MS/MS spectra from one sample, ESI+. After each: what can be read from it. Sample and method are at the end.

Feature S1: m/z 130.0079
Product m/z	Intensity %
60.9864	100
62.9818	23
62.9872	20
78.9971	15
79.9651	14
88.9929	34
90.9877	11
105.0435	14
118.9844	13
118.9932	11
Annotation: No annotation. RT = 1734 s

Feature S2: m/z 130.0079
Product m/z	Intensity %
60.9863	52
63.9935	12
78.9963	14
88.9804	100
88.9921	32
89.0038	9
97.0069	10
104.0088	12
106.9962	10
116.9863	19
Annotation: No annotation. RT = 1732 s

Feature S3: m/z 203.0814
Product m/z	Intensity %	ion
82.0292	4	C4H4NO+ (loss of C7H7NO)
84.9591	7
104.0495	4	C7H6N+ (loss of C4H5NO2)
130.0399	8
138.9651	5
162.9736	5
166.9586	7
185.0714	100	C11H9N2O+ (loss of H2O)
186.0757	12
203.0813	53	C11H11N2O2+ precursor
Annotation: C11H11N2O2+; most likely C11H10N2O2 as [M+H]+. No structure assigned. Estimated probability 1.00. RT = 1769 s.
Structure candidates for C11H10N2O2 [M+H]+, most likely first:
- 0.26 Vasicinone, O=c1c2ccccc2nc2n1CCC2O
- 0.74 none of these

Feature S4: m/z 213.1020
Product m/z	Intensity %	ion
93.0593	11
144.0684	15	C9H8N2+•
151.0000	12
155.0603	12	C10H7N2+ (loss of C3H6O)
168.0673	14	C11H8N2+•
169.0765	61	C11H9N2+ (loss of C2H4O)
170.0825	19
194.9064	15
198.0782	46	C12H10N2O+•
213.1035	100	C13H13N2O+ precursor
Annotation: C13H13N2O+; most likely C13H12N2O as [M+H]+. No structure assigned. Estimated probability 0.90. RT = 1714 s.
Structure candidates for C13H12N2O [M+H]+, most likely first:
- 0.23 Harmine, COc1ccc2c(c1)[nH]c1c(C)nccc12
- 0.11 2-(2-ethylfuran-3-yl)-1H-benzimidazole, CCc1occc1-c1nc2ccccc2[nH]1
- 0.09 6-Methoxyharman, COc1ccc2[nH]c3c(C)nccc3c2c1
- 0.57 none of these

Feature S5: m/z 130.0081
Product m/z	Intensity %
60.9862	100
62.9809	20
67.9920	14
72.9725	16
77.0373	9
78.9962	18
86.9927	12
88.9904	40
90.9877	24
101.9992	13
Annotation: Not annotated. RT = 1765 s

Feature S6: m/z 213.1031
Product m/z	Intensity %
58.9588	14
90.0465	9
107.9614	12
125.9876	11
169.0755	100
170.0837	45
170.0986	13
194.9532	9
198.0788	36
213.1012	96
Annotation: No annotation. RT = 1709 s

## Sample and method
Organism: Pseudomonas aeruginosa
Mass spectrometer: timsTOF Pro
Study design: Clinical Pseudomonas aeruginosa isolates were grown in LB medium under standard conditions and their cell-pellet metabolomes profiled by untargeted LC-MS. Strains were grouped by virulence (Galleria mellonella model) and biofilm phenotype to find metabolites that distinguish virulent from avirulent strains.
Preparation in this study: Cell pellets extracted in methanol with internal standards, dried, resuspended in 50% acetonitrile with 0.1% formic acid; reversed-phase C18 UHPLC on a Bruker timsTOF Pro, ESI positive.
Strain: isolate MHH16798
Medium: LB medium
Extract: methanol
Method: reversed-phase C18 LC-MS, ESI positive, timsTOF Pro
Material: bacterial cell pellet
Time: grown to OD600 about 2
Study: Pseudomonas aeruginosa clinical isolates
Tags: Pseudomonas aeruginosa
